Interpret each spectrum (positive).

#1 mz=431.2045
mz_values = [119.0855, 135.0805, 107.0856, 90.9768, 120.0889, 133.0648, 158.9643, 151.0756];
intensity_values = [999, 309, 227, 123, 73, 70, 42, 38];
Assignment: Ion formula C24H31O7+; adduct and structure open. Observed at 3.0 min.
Annotated peaks: m/z 107.0856 C8H11+; m/z 119.0855 C9H11+; m/z 133.0648 C9H9O+; m/z 135.0805 C9H11O+

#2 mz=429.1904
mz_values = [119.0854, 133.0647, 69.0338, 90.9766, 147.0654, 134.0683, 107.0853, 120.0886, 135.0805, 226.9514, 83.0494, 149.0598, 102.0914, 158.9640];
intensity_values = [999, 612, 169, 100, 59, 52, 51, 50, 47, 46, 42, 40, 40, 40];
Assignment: Ion formula C24H29O7+; adduct and structure open. Observed at 3.3 min.
Annotated peaks: m/z 69.0338 C4H5O+; m/z 83.0494 C5H7O+; m/z 107.0853 C8H11+; m/z 119.0854 C9H11+; m/z 133.0647 C9H9O+; m/z 135.0805 C9H11O+; m/z 147.0654 C6H11O4+; m/z 149.0598 C9H9O2+

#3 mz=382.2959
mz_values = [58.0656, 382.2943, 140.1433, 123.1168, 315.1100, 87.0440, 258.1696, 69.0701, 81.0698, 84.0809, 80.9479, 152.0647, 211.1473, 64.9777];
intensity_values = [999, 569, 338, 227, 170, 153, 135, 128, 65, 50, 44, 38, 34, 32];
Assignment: Ion formula C22H40NO4+; adduct and structure open. Observed at 3.3 min.
Annotated peaks: m/z 58.0656 C3H8N+; m/z 69.0701 C5H9+; m/z 81.0698 C6H9+; m/z 84.0809 C5H10N+; m/z 87.0440 C4H7O2+; m/z 123.1168 C9H15+; m/z 140.1433 C9H18N+; m/z 258.1696 C13H24NO4+; m/z 382.2943 C22H40NO4+ (precursor)

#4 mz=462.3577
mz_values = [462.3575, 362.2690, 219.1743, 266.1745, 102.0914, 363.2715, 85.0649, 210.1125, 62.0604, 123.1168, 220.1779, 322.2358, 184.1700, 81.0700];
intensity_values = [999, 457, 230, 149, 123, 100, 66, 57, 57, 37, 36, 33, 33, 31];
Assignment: Likely formula C28H47NO4 ([M+H]+, ion C28H48NO4+). Observed at 3.4 min.
Annotated peaks: m/z 62.0604 C2H8NO+; m/z 81.0700 C6H9+; m/z 85.0649 C5H9O+; m/z 102.0914 C5H12NO+; m/z 123.1168 C9H15+; m/z 184.1700 C11H22NO+; m/z 210.1125 C11H16NO3+; m/z 219.1743 C15H23O+; m/z 266.1745 C15H24NO3+; m/z 322.2358 C19H32NO3+; m/z 362.2690 C22H36NO3+; m/z 462.3575 C28H48NO4+ (precursor)
Candidates for C28H47NO4 [M+H]+, with the chance of each: CC(C)(C)c1cc(CCC(=O)OCCN2C(C)(C)CC(O)CC2(C)C)cc(C(C)(C)C)c1O (in silico) (0.18); CC(C)(C)c1cc(CCC(=O)OC2CC(C)(C)N(CCO)C(C)(C)C2)cc(C(C)(C)C)c1O (0.06); CCCCc1cc(CCC(=O)OCCN2C(C)(C)CC(O)CC2(C)C)cc(CCCC)c1O (0.05); other (0.71)

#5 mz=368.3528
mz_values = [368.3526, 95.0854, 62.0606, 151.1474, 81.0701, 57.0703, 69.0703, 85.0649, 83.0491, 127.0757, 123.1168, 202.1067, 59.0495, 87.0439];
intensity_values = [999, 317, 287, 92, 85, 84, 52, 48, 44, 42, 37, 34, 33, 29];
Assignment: N-acylethanolamine; NAE 21:1; C23H45NO2; [M+H]+. Observed at 3.4 min.
Annotated peaks: m/z 57.0703 C4H9+; m/z 59.0495 C3H7O+; m/z 62.0606 C2H8NO+; m/z 69.0703 C5H9+; m/z 81.0701 C6H9+; m/z 83.0491 C5H7O+; m/z 85.0649 C5H9O+; m/z 87.0439 C4H7O2+; m/z 95.0854 C7H11+; m/z 123.1168 C9H15+; m/z 127.0757 C7H11O2+; m/z 151.1474 C11H19+; m/z 368.3526 C23H46NO2+ (precursor)

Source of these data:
Acquired on: Q Exactive
Study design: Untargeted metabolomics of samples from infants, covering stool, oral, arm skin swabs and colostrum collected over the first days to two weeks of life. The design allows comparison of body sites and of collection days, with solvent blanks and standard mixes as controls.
Run type: blank
Method: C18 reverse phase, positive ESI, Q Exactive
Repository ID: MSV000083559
